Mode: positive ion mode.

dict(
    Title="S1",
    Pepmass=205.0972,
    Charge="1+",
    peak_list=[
    (117.0699,2,"C9H9+ (C2H4N2O2 lost)"),
    (118.0652,25,"C8H8N+ (C3H5NO2 lost)"),
    (130.0654,2,"C9H8N+ (C2H5NO2 lost)"),
    (132.0810,9,"C9H10N+ (C2H3NO2 lost)"),
    (142.0653,4,"C10H8N+ (CH5NO2 lost)"),
    (143.0732,4),
    (144.0809,17,"C10H10N+ (CH3NO2 lost)"),
    (146.0602,75,"C9H8NO+ (C2H5NO lost)"),
    (159.0920,9,"C10H11N2+ (CH2O2 lost)"),
    (160.0757,2,"C10H10NO+ (CH3NO lost)"),
    (170.0602,7,"C11H8NO+ (H2O + NH3 lost)"),
    (188.0708,100,"C11H10NO2+ (NH3 lost)")
]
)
Tryptophan, C11H12N2O2, [M+H]+, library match (level 2). SMILES NC(Cc1c[nH]c2ccccc12)C(=O)O The isomer O=C(O)CNCc1c[nH]c2ccccc12 fits about as well. tR 3.3 min. CE 40.

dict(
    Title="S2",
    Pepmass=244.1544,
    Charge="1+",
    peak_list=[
    (60.0810,3,"C3H10N+"),
    (83.0492,10,"C5H7O+"),
    (85.0285,100,"C4H5O2+"),
    (101.0598,3,"C5H9O2+"),
    (185.0811,26,"C9H13O4+ (C3H9N lost)"),
    (244.1543,34,"C12H22NO4+ precursor")
]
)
CAR 5:1, C12H22NO4, [M]+ (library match). tR 3.4 min. CE 40.

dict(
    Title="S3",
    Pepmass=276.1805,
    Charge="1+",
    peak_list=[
    (60.0810,9,"C3H10N+"),
    (69.0701,7,"C5H9+"),
    (85.0285,100,"C4H5O2+"),
    (97.0649,2),
    (103.0392,5,"C4H7O3+"),
    (115.0754,4),
    (144.1021,4),
    (145.0496,8,"C6H9O4+"),
    (199.0966,3),
    (217.1071,7,"C10H17O5+ (C3H9N lost)"),
    (276.1804,88,"C13H26NO5+ precursor")
]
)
Level 3: CAR 6:0;O | C13H25NO5 | [M+H]+. tR 3.4 min. CE 40.

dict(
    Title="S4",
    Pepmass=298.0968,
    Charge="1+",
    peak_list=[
    (61.0109,5,"C2H5S+"),
    (75.0264,2,"C3H7S+"),
    (136.0619,100,"C5H6N5+ protonated adenine"),
    (145.0320,2,"C6H9O2S+"),
    (163.0424,2,"C6H11O3S+"),
    (298.0967,7,"C11H16N5O3S+ precursor")
]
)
Neutral formula C11H15N5O3S ([M+H]+); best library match 5'-methylthioadenosine, SMILES CSCC1OC(n2cnc3c(N)ncnc32)C(O)C1O. tR 3.4 min. CE 40.

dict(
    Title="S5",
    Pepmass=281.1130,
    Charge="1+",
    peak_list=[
    (70.0288,3,"C3H4NO+"),
    (88.0394,29,"C3H6NO2+"),
    (91.0543,15,"C7H7+ benzyl/tropylium"),
    (103.0543,7,"C8H7+"),
    (107.0492,3,"C7H7O+"),
    (120.0809,100,"C8H10N+ phenylalanine immonium"),
    (130.0652,6,"C9H8N+"),
    (131.0492,5,"C9H7O+"),
    (144.0809,2,"C10H10N+"),
    (149.0598,3,"C9H9O2+"),
    (157.0649,2,"C11H9O+"),
    (166.0864,51,"C9H12NO2+"),
    (172.0758,6,"C11H10NO+"),
    (175.0867,19,"C10H11N2O+"),
    (182.0602,5,"C12H8NO+ (CH9NO4 lost)"),
    (190.0863,3,"C11H12NO2+ (C2H5NO3 lost)"),
    (200.0708,21,"C12H10NO2+ (CH7NO3 lost)"),
    (217.0973,3,"C12H13N2O2+ (CH2O2 + H2O lost)"),
    (221.0921,12,"C11H13N2O3+ (C2H4O2 lost)"),
    (235.1077,23,"C12H15N2O3+ (CH2O2 lost)"),
    (245.0919,3,"C13H13N2O3+ (2 H2O lost)"),
    (246.0760,16,"C13H12NO4+ (H2O + NH3 lost)"),
    (263.1025,6,"C13H15N2O4+ (H2O lost)"),
    (281.1130,10,"C13H17N2O5+ precursor")
]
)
Neutral formula C13H16N2O5 ([M+H]+); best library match Asp-Phe, SMILES NC(CC(=O)O)C(=O)NC(Cc1ccccc1)C(=O)O. No standard was run, so an isomer is possible. tR 3.5 min. CE 40.

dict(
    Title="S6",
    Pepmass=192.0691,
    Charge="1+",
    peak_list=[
    (55.9347,7),
    (56.0498,40,"C3H6N+"),
    (61.0109,32,"C2H5S+"),
    (68.0497,4,"C4H6N+"),
    (72.9373,4),
    (74.0238,4,"C2H4NO2+"),
    (74.0602,3,"C3H8NO+"),
    (87.0265,5,"C4H7S+"),
    (90.9479,9),
    (98.0602,72,"C5H8NO+ (C2H6O2S lost)"),
    (102.0551,13,"C4H8NO2+ (C3H6OS lost)"),
    (104.0530,100,"C4H10NS+ (C3H4O3 lost)"),
    (105.9350,5),
    (108.9585,3),
    (122.0905,3),
    (123.9455,6),
    (125.9612,3),
    (132.9587,7),
    (133.0320,41,"C5H9O2S+ (C2H5NO lost)"),
    (133.9664,3),
    (136.9534,5),
    (144.0657,83,"C6H10NO3+ (CH4S lost)"),
    (146.0637,17,"C6H12NOS+ (CH2O2 lost)"),
    (149.9613,2),
    (150.0586,52,"C5H12NO2S+ (C2H2O lost)"),
    (150.0854,6),
    (150.9694,3),
    (151.9770,15),
    (160.0508,29),
    (160.9537,3),
    (163.9773,3),
    (174.0227,3),
    (177.9569,3)
]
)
C7H13NO3S, seen as [M+H]+. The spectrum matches N-acetyl-dl-methionine, CSCCC(N=C(C)O)C(=O)O (MSI level 2). The isomer CCCC(=O)NC(CS)C(=O)O fits about as well. tR 3.6 min. CE 40.

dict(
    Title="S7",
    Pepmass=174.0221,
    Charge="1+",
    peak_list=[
    (51.9403,10),
    (55.9347,9),
    (56.9351,2),
    (56.9425,5),
    (58.9952,5,"C2H3S+"),
    (67.9351,6),
    (72.9372,6),
    (83.9298,4),
    (86.0060,100,"C3H4NS+ (C3H4O3 lost)"),
    (90.9477,7),
    (96.9375,5),
    (102.9481,6),
    (105.9349,3),
    (108.9583,3),
    (113.9639,22,"C3NO2S+ (C3H8O lost)"),
    (114.9483,6),
    (119.9509,9),
    (123.9454,5),
    (128.0166,59,"C5H6NOS+ (CH2O2 lost)"),
    (128.9508,5),
    (129.9544,4),
    (131.9743,17,"C3H2NO3S+ (C3H6 lost)"),
    (132.0115,32,"C4H6NO2S+ (C2H2O lost)"),
    (132.9589,18),
    (141.9591,2),
    (144.9588,3),
    (145.9669,3),
    (146.0601,2),
    (146.9614,5),
    (147.9620,4),
    (159.9690,4),
    (163.9774,15),
    (174.0222,36,"C6H8NO3S+ precursor")
]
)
Composition C6H8NO3S+; not identified further. tR 3.6 min. CE 40.
Chance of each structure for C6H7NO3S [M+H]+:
  0.13 CC(=O)C1=NC(C(=O)O)CS1 (in silico)
  0.09 7-oxo-4-thia-1-azabicyclo[3.2.0]heptane-2-carboxylic acid, O=C(O)C1CSC2CC(=O)N21
  0.06 7-oxo-3-thia-1-azabicyclo[3.2.0]heptane-2-carboxylic acid, O=C(O)C1SCC2CC(=O)N21
  0.72 something else

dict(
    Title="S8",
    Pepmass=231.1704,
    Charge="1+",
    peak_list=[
    (55.0545,7,"C4H7+"),
    (72.0809,100,"C4H10N+"),
    (86.0965,5,"C5H12N+"),
    (132.1022,5,"C6H14NO2+ (C5H9NO lost)"),
    (231.1703,7,"C11H23N2O3+ precursor")
]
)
Ion C11H23N2O3+, likely [M+H]+ of C11H22N2O3; structure open. Likely class: Carboxylic acids and derivatives. tR 3.6 min. CE 40.
Chance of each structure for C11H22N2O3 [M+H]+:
  0.08 Valylleucine, CC(C)CC(NC(=O)C(N)C(C)C)C(=O)O
  0.05 ValylIsoleucine, CCC(C)C(NC(=O)C(N)C(C)C)C(=O)O
  0.87 something else

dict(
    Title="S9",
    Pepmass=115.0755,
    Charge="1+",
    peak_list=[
    (55.0546,3),
    (55.9347,3),
    (69.0700,100,"C5H9+ (CH2O2 lost)"),
    (73.0649,19,"C4H9O+ (C2H2O lost)"),
    (97.0649,22,"C6H9O+ (H2O lost)"),
    (115.0755,8,"C6H11O2+ precursor")
]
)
Ion C6H11O2+, likely [M+H]+ of C6H10O2; structure open. Likely class: Lactones. tR 3.7 min. CE 40.

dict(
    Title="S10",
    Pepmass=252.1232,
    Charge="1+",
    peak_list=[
    (91.0546,3),
    (103.0546,6,"C8H7+"),
    (105.0702,11,"C8H9+"),
    (107.0495,3),
    (118.0654,6,"C8H8N+"),
    (119.0733,16,"C8H9N+•"),
    (120.0809,12,"C8H10N+"),
    (129.0699,10,"C10H9+"),
    (131.0493,3),
    (131.0733,2),
    (135.0807,6,"C9H11O+"),
    (136.0621,8),
    (144.0813,2),
    (146.0967,100,"C10H12N+"),
    (192.1023,43,"C11H14NO2+ (C2H4O2 lost)"),
    (206.1179,99,"C12H16NO2+ (CH2O2 lost)"),
    (207.9838,5),
    (252.1232,30,"C13H18NO4+ precursor")
]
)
Ion C13H18NO4+, likely [M+H]+ of C13H17NO4; structure open. Likely class: Carboxylic acids and derivatives. tR 3.9 min. CE 40.
Chance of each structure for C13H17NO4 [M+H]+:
  0.10 COC(=O)C(C)NC(Cc1ccccc1)C(=O)O (in silico)
  0.08 1-methyl hydrogen 3-phenyl-2(s),2'(s)-iminodipropionate, COC(=O)C(Cc1ccccc1)NC(C)C(=O)O
  0.04 CC(CC(=O)O)NC(Cc1ccccc1)C(=O)O (in silico)
  0.78 something else

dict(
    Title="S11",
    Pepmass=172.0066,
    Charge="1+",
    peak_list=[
    (55.9346,1),
    (67.0544,1),
    (109.1013,1),
    (111.9852,3,"C4H2NOS+ (C2H4O2 lost)"),
    (129.9959,14,"C4H4NO2S+ (C2H2O lost)"),
    (172.0064,100,"C6H6NO3S+ precursor")
]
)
Ion formula probably C6H6NO3S+. tR 3.9 min. CE 40.

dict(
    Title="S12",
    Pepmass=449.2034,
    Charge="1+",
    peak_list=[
    (70.0653,100,"C4H8N+"),
    (120.0809,8,"C8H10N+"),
    (141.1024,25,"C7H13N2O+"),
    (166.0865,7,"C9H12NO2+"),
    (169.0974,29,"C8H13N2O2+"),
    (187.0714,2),
    (281.1134,8,"C13H17N2O5+"),
    (284.1241,18,"C12H18N3O5+"),
    (302.1350,2),
    (352.1500,3),
    (449.2033,21,"C21H29N4O7+ precursor")
]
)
Ion C21H29N4O7+, likely [M+H]+ of C21H28N4O7; structure open. Likely class: Polypeptides. tR 4.0 min. CE 40.
Chance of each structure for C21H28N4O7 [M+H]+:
  0.15 CC(NC(=O)C1CCCN1)C(=O)NC(CC(=O)O)C(=O)NC(Cc1ccccc1)C(=O)O (in silico)
  0.09 CC(N)C(=O)N1CCCC1C(=O)NC(CC(=O)O)C(=O)NC(Cc1ccccc1)C(=O)O (in silico)
  0.76 something else

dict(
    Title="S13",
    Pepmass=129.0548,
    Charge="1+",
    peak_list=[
    (52.9404,2),
    (55.0182,24,"C3H3O+ (C3H6O2 lost)"),
    (55.9347,19),
    (72.9373,5),
    (73.0285,68,"C3H5O2+ (C3H4O lost)"),
    (90.9479,4),
    (91.0391,2),
    (101.0235,100,"C4H5O3+ (C2H4 lost)"),
    (113.0190,3),
    (113.9640,6),
    (115.0147,9),
    (119.0341,4),
    (127.0346,2)
]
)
Composition C6H9O3+; not identified further. tR 4.0 min. CE 40.

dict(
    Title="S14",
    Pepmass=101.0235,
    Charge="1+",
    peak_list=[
    (55.0182,49,"C3H3O+ (CH2O2 lost)"),
    (56.9425,3),
    (59.9305,20),
    (68.9823,8),
    (72.9372,6),
    (73.0285,100,"C3H5O2+ (CO lost)"),
    (86.9928,23),
    (90.9479,3),
    (91.0391,4),
    (101.0234,17,"C4H5O3+ precursor")
]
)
Composition C4H5O3+; not identified further. May be an in-source fragment. tR 4.0 min. CE 40.

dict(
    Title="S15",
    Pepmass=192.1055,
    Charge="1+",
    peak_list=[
    (55.9347,11),
    (61.0110,26,"C2H5S+"),
    (69.0701,100,"C5H9+"),
    (71.9294,3),
    (72.9373,5),
    (73.0649,18,"C4H9O+"),
    (87.0264,6,"C4H7S+"),
    (90.9479,11),
    (97.0650,25,"C6H9O+ (C2H9NOS lost)"),
    (105.9350,5),
    (108.9585,3),
    (115.0756,47,"C6H11O2+ (C2H7NS lost)"),
    (118.9430,4),
    (123.9457,8),
    (125.9611,3),
    (132.9584,8),
    (133.9663,4),
    (136.9534,6),
    (145.9666,4),
    (149.9614,3),
    (150.0853,2),
    (150.9691,4),
    (151.9770,17),
    (160.9533,3),
    (163.9774,5),
    (163.9879,3),
    (175.0791,83,"C8H15O2S+ (NH3 lost)"),
    (177.9567,5)
]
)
Composition C8H18NO2S+; not identified further. tR 4.0 min. CE 40.

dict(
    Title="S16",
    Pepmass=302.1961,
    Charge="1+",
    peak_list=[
    (55.0545,2),
    (60.0811,7,"C3H10N+"),
    (79.0544,4,"C6H7+"),
    (81.0700,60,"C6H9+"),
    (85.0286,9,"C4H5O2+"),
    (99.0806,59,"C6H11O+"),
    (141.0912,2),
    (144.1023,3,"C7H14NO2+"),
    (145.0496,2),
    (159.1021,3,"C8H15O3+"),
    (243.1230,9,"C12H19O5+ (C3H9N lost)"),
    (302.1962,100,"C15H28NO5+ precursor")
]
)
Ion C15H28NO5+, likely [M+H]+ of C15H27NO5; structure open. tR 4.2 min. CE 40.
Chance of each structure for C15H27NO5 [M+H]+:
  0.12 CC1CCCC(CC(=O)OC(CC(=O)[O-])C[N+](C)(C)C)O1 (in silico)
  0.03 CCC1CCC(CC(=O)OC(CC(=O)[O-])C[N+](C)(C)C)O1 (in silico)
  0.85 something else

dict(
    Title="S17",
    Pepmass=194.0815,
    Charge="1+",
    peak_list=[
    (58.0654,4),
    (76.0394,39,"C2H6NO2+"),
    (91.0544,100,"C7H7+ benzyl/tropylium"),
    (107.0491,4),
    (135.0442,20,"C8H7O2+ (C2H5NO lost)"),
    (188.9252,2)
]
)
[M+H]+ of C10H11NO3: Phenylacetylglycine, O=C(O)CNC(=O)Cc1ccccc1. tR 4.3 min. CE 40.
Chance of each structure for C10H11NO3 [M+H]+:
  0.93 Phenylacetylglycine, O=C(O)CNC(=O)Cc1ccccc1
  0.07 something else

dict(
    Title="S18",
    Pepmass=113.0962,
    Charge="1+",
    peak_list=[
    (67.0545,16,"C5H7+ (C2H6O lost)"),
    (70.0290,4),
    (93.0702,3),
    (95.0857,100,"C7H11+ (H2O lost)"),
    (96.0082,4),
    (113.0963,38,"C7H13O+ precursor")
]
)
Ion C7H13O+, likely [M+H]+ of C7H12O; structure open. tR 4.3 min. CE 40.
Chance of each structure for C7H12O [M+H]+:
  0.50 2-methylcyclohexanone, CC1CCCCC1=O
  0.50 something else

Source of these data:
Source: Mus musculus
Mass spectrometer: Thermo Q Exactive HF hybrid Orbitrap
Genotype: wild type
Treatment: cold exposure 4 C
Method: positive mode, BEH C18
Time: 2 days
Material: brown adipose tissue
Title: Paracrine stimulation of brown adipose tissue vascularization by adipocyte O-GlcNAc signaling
